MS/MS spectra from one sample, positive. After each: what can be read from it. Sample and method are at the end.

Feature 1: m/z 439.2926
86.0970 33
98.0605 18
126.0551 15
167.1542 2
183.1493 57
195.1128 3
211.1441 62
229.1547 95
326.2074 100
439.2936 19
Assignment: Ion C22H39N4O5+, likely [M+H]+ of C22H38N4O5; structure open. Likely class: Polypeptides. RT 3.2 min.
Structure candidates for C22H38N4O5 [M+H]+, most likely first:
  CC(C)CC(N)C(=O)N1CCCC1C(=O)N1CCCC1C(=O)NC(CC(C)C)C(=O)O 0.09
  CCC(C)C(N)C(=O)N1CCCC1C(=O)N1CCCC1C(=O)NC(CC(C)C)C(=O)O (in silico) 0.07
  CCC(C)C(NC(=O)C1CCCN1C(=O)C1CCCN1C(=O)C(N)CC(C)C)C(=O)O (in silico) 0.04
  CCC(C)C(N)C(=O)N1CCCC1C(=O)N1CCCC1C(=O)NC(C(=O)O)C(C)CC (in silico) 0.04
  something else 0.76
Peak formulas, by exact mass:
  m/z 439.2936 C22H39N4O5+ (precursor)
  m/z 326.2074 C16H28N3O4+ loss of C6H11NO
  m/z 229.1547 C11H21N2O3+
  m/z 211.1441 C11H19N2O2+
  m/z 183.1493 C10H19N2O+
  m/z 126.0551 C6H8NO2+
  m/z 98.0605 C5H8NO+
  m/z 86.0970 C5H12N+

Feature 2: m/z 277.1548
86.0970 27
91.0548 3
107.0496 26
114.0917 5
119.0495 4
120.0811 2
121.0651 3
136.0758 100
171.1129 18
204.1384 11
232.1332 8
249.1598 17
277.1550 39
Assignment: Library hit: Cyclo(Tyr-Leu); C15H20N2O3; [M+H]+; CC(C)CC1NC(=O)C(Cc2ccc(O)cc2)NC1=O. A positional isomer or stereoisomer could give the same spectrum. Class: Organic acids and derivatives > Carboxylic acids and derivatives. RT 3.3 min.
Peak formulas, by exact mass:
  m/z 277.1550 C15H21N2O3+ (precursor)
  m/z 249.1598 C14H21N2O2+ loss of CO
  m/z 232.1332 C14H18NO2+ loss of CH3NO
  m/z 204.1384 C13H18NO+ loss of C2H3NO2
  m/z 171.1129 C8H15N2O2+ loss of C7H6O
  m/z 136.0758 C8H10NO+ loss of C7H11NO2
  m/z 121.0651 C8H9O+ loss of C7H12N2O2
  m/z 119.0495 C8H7O+ loss of C7H14N2O2
  m/z 114.0917 C6H12NO+ loss of C9H9NO2
  m/z 107.0496 C7H7O+ loss of C8H14N2O2
  m/z 91.0548 C7H7+ loss of C8H14N2O3
  m/z 86.0970 C5H12N+ loss of C10H9NO3

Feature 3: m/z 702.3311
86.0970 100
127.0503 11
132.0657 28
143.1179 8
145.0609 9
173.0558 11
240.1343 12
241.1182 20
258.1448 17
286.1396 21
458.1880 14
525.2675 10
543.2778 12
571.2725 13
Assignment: Ion C29H48N7O13+, likely [M+H]+ of C29H47N7O13; structure open. Likely class: Carboxylic acids and derivatives. RT 3.4 min.
Peak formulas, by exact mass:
  m/z 286.1396 C12H20N3O5+
  m/z 258.1448 C11H20N3O4+
  m/z 241.1182 C11H17N2O4+
  m/z 240.1343 C11H18N3O3+
  m/z 173.0558 C6H9N2O4+
  m/z 145.0609 C5H9N2O3+
  m/z 143.1179 C7H15N2O+
  m/z 132.0657 C5H10NO3+
  m/z 127.0503 C5H7N2O2+
  m/z 86.0970 C5H12N+

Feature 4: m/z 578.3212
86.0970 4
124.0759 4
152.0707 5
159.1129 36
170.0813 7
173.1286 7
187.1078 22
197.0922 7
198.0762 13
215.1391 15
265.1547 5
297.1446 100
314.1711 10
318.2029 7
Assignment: Unknown. RT 3.2 min.

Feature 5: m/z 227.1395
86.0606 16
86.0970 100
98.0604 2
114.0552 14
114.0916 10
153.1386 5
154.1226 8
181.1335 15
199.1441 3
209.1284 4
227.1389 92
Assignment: Ion C11H19N2O3+, likely [M+H]+ of C11H18N2O3; structure open. Likely class: Carboxylic acids and derivatives. RT 3.3 min.
Structure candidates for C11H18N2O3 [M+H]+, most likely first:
  CC(C)CC1NC(=O)C2C(O)CCN2C1=O 0.27
  cyclo(L-Leu-L-4-Hyp), CC(C)CC1NC(=O)C2CC(O)CN2C1=O 0.12
  cyclo(2-Hydroxy-Pro-Leu), CC(C)CC1NC(=O)C2(O)CCCN2C1=O 0.09
  CCC(C)C1NC(=O)C2C(O)CCN2C1=O 0.06
  CC(C)CC1N=C(O)C2CCC(O)N2C1=O 0.06
  something else 0.40
Peak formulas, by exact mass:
  m/z 227.1389 C11H19N2O3+ (precursor)
  m/z 209.1284 C11H17N2O2+ loss of H2O
  m/z 181.1335 C10H17N2O+ loss of CH2O2
  m/z 154.1226 C9H16NO+ loss of C2H3NO2
  m/z 153.1386 C9H17N2+ loss of C2H2O3
  m/z 114.0916 C6H12NO+ loss of C5H7NO2
  m/z 114.0552 C5H8NO2+ loss of C6H11NO
  m/z 86.0970 C5H12N+ loss of C6H7NO3
  m/z 86.0606 C4H8NO+ loss of C7H11NO2

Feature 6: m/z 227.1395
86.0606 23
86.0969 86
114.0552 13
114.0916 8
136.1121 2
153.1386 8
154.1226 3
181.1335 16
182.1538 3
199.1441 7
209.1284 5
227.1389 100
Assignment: The ion is C11H19N2O3+. Likely class: Carboxylic acids and derivatives. RT 3.2 min.
Peak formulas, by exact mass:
  m/z 227.1389 C11H19N2O3+ (precursor)
  m/z 209.1284 C11H17N2O2+ loss of H2O
  m/z 199.1441 C10H19N2O2+ loss of CO
  m/z 181.1335 C10H17N2O+ loss of CH2O2
  m/z 153.1386 C9H17N2+ loss of C2H2O3
  m/z 114.0916 C6H12NO+ loss of C5H7NO2
  m/z 114.0552 C5H8NO2+ loss of C6H11NO
  m/z 86.0969 C5H12N+ loss of C6H7NO3
  m/z 86.0606 C4H8NO+ loss of C7H11NO2

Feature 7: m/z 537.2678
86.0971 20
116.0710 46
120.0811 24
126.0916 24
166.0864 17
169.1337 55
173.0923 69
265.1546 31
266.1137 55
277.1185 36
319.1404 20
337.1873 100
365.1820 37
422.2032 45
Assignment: Ion C24H37N6O8+, likely [M+H]+ of C24H36N6O8; structure open. Likely class: Polypeptides. RT 3.2 min.
Structure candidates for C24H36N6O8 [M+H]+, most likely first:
  CC(C)C(NC(=O)C1CCCN1C(=O)CNC(=O)C1CCC(=O)N1)C(=O)NCC(=O)N1CCCC1C(=O)O (in silico) 0.15
  something else 0.85
Peak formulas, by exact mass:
  m/z 422.2032 C19H28N5O6+ loss of C5H9NO2
  m/z 365.1820 C17H25N4O5+ loss of C7H12N2O3
  m/z 266.1137 C12H16N3O4+
  m/z 265.1546 C14H21N2O3+
  m/z 173.0923 C7H13N2O3+
  m/z 169.1337 C9H17N2O+
  m/z 166.0864 C9H12NO2+
  m/z 126.0916 C7H12NO+
  m/z 120.0811 C8H10N+
  m/z 116.0710 C5H10NO2+
  m/z 86.0971 C5H12N+

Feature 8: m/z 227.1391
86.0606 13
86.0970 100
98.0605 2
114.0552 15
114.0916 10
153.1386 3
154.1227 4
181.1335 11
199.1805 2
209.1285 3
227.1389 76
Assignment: Ion C11H19N2O3+, likely [M+H]+ of C11H18N2O3; structure open. Likely class: Carboxylic acids and derivatives. RT 3.4 min.
Structure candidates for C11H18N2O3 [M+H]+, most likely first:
  cyclo(L-Leu-L-4-Hyp), CC(C)CC1NC(=O)C2CC(O)CN2C1=O 0.15
  CC(C)CC1NC(=O)C2C(O)CCN2C1=O 0.11
  CCC(C)C1NC(=O)C2CC(O)CN2C1=O 0.06
  CCC(C)C1NC(=O)C2C(O)CCN2C1=O 0.04
  CC(C)CC1N=C(O)C2CCC(O)N2C1=O 0.03
  something else 0.61
Peak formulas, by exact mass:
  m/z 227.1389 C11H19N2O3+ (precursor)
  m/z 181.1335 C10H17N2O+ loss of CH2O2
  m/z 154.1227 C9H16NO+ loss of C2H3NO2
  m/z 114.0916 C6H12NO+ loss of C5H7NO2
  m/z 114.0552 C5H8NO2+ loss of C6H11NO
  m/z 86.0970 C5H12N+ loss of C6H7NO3
  m/z 86.0606 C4H8NO+ loss of C7H11NO2

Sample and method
Sample origin: Alteromonas
Acquired on: Q Exactive
Sample metadata: genotype: wild type; medium: iron-supplemented medium; extract: PPL SPE, not acidified
Dataset: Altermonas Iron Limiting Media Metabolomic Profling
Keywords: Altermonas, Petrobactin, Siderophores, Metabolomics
